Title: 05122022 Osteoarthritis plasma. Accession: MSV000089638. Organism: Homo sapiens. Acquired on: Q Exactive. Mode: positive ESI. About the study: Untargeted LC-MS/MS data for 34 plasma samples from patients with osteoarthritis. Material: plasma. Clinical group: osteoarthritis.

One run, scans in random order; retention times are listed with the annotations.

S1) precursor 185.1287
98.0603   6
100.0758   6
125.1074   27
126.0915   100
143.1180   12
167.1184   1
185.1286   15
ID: Ion formula C9H17N2O2+; adduct and structure open. Class: Pyrrolidines. Confidence 1.00. Retention time: 37 s.
Peaks: 98.0603 = C5H8NO+; 100.0758 = C5H10NO+; 125.1074 = C7H13N2+; 126.0915 = C7H12NO+; 143.1180 = C7H15N2O+; 185.1286 = precursor

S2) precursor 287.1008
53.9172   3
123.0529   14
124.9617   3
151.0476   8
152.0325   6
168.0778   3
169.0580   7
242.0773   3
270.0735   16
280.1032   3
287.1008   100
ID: Putatively Phenylacetylglutamine (C13H16N2O4, [M+Na]+): NC(=O)CCC(NC(=O)Cc1ccccc1)C(=O)O. Retention time: 97 s.
Peaks: 123.0529 = C4H8N2NaO+; 151.0476 = C5H8N2NaO2+; 152.0325 = C5H7NNaO3+; 169.0580 = C5H10N2NaO3+; 270.0735 = C13H13NNaO4+; 287.1008 = precursor

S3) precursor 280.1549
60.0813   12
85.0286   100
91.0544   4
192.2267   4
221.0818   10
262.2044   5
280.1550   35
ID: Ion formula C15H22NO4+; adduct and structure open. Confidence 1.00. Retention time: 112 s.
Peaks: 60.0813 = C3H10N+; 85.0286 = C4H5O2+; 91.0544 = C7H7+; 221.0818 = C12H13O4+; 280.1550 = precursor

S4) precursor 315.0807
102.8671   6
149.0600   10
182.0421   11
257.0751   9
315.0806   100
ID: [M+Na]+ of C10H16N2O8: EDTA, O=C(O)CN(CCN(CC(=O)O)CC(=O)O)CC(=O)O. Confidence 0.94. Retention time: 64 s.
Peaks: 149.0600 = C9H9O2+; 182.0421 = C6H9NNaO4+; 257.0751 = C8H14N2NaO6+; 315.0806 = precursor
Structure candidates for C10H16N2O8 [M+Na]+, most likely first: EDTA, O=C(O)CN(CCN(CC(=O)O)CC(=O)O)CC(=O)O, p=94%; something else, p=6%

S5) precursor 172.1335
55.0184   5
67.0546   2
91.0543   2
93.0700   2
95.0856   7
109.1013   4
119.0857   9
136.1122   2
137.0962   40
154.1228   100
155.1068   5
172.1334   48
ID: C9H17NO2, seen as [M+H]+. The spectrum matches gabapentin, NCC1(CC(=O)O)CCCCC1 (MSI level 2). Retention time: 61 s.
Peaks: 55.0184 = C3H3O+; 67.0546 = C5H7+; 91.0543 = C7H7+; 93.0700 = C7H9+; 95.0856 = C7H11+; 109.1013 = C8H13+; 119.0857 = C9H11+; 136.1122 = C9H14N+; 137.0962 = C9H13O+; 154.1228 = C9H16NO+; 155.1068 = C9H15O2+; 172.1334 = precursor

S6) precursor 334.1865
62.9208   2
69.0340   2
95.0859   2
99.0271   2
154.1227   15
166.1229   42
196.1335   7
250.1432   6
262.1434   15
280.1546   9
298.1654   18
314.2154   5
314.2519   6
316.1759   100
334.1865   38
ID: Likely formula C15H27NO7 ([M+H]+, ion C15H28NO7+). Confidence 0.90. Retention time: 59 s.
Peaks: 154.1227 = C9H16NO+; 166.1229 = C10H16NO+; 196.1335 = C11H18NO2+; 250.1432 = C14H20NO3+; 262.1434 = C15H20NO3+; 280.1546 = C15H22NO4+; 298.1654 = C15H24NO5+; 316.1759 = C15H26NO6+; 334.1865 = precursor

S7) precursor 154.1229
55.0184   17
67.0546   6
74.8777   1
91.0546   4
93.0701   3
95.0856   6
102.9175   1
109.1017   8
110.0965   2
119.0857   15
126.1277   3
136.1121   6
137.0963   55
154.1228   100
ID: Ion formula C9H16NO+; adduct and structure open. Confidence 1.00. Retention time: 63 s.
Peaks: 55.0184 = C3H3O+; 67.0546 = C5H7+; 91.0546 = C7H7+; 93.0701 = C7H9+; 95.0856 = C7H11+; 109.1017 = C8H13+; 119.0857 = C9H11+; 126.1277 = C8H16N+; 136.1121 = C9H14N+; 137.0963 = C9H13O+; 154.1228 = precursor
